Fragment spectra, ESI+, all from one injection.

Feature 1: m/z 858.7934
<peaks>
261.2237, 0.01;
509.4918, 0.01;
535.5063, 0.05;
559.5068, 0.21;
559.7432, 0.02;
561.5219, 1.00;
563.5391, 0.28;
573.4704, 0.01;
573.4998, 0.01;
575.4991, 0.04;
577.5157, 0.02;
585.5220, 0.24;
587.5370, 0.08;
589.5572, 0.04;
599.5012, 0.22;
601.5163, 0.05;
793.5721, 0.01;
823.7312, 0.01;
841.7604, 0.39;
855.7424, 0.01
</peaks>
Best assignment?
Best ion formula, uncertain: C55H104NO5+. Eluted at 635 s.
Annotated peaks: m/z 841.7604 C55H101O5+ (loss of NH3); m/z 601.5163 C39H69O4+; m/z 589.5572 C39H73O3+; m/z 587.5370 C39H71O3+; m/z 585.5220 C39H69O3+; m/z 563.5391 C37H71O3+; m/z 561.5219 C37H69O3+; m/z 559.5068 C37H67O3+; m/z 535.5063 C35H67O3+

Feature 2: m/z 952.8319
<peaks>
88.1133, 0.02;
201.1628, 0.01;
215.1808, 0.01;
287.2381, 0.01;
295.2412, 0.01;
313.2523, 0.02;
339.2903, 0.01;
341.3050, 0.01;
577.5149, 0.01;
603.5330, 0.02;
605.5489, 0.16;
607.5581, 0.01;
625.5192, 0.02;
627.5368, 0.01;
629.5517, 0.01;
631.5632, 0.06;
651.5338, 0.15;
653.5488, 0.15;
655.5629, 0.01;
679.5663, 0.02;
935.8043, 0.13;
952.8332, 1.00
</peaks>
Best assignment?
Composition C61H110NO6+; not identified further. Likely class: Glycerolipids. Estimated probability 1.00. Eluted at 635 s.
Annotated peaks: m/z 952.8332 precursor; m/z 935.8043 C61H107O6+ (loss of NH3); m/z 679.5663 C45H75O4+; m/z 655.5629 C43H75O4+; m/z 653.5488 C43H73O4+; m/z 651.5338 C43H71O4+; m/z 631.5632 C41H75O4+; m/z 629.5517 C41H73O4+; m/z 627.5368 C41H71O4+; m/z 625.5192 C41H69O4+; m/z 605.5489 C39H73O4+; m/z 603.5330 C39H71O4+; m/z 341.3050 C21H41O3+; m/z 339.2903 C21H39O3+; m/z 313.2523 C22H33O+; m/z 295.2412 C22H31+

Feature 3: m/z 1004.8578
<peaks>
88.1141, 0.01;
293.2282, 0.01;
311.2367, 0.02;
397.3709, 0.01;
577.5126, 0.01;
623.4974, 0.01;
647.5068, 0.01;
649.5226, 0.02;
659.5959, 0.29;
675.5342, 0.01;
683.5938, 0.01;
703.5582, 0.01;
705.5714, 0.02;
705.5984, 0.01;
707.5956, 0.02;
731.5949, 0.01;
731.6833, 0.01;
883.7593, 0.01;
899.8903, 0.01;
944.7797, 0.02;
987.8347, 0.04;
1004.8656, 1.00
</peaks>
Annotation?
Best ion formula, uncertain: C65H114NO6+. Eluted at 646 s.
Annotated peaks: m/z 1004.8656 precursor; m/z 987.8347 C65H111O6+ (loss of NH3); m/z 707.5956 C47H79O4+; m/z 659.5959 C43H79O4+; m/z 649.5226 C43H69O4+; m/z 647.5068 C43H67O4+; m/z 311.2367 C22H31O+

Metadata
Run type: pooled QC
Data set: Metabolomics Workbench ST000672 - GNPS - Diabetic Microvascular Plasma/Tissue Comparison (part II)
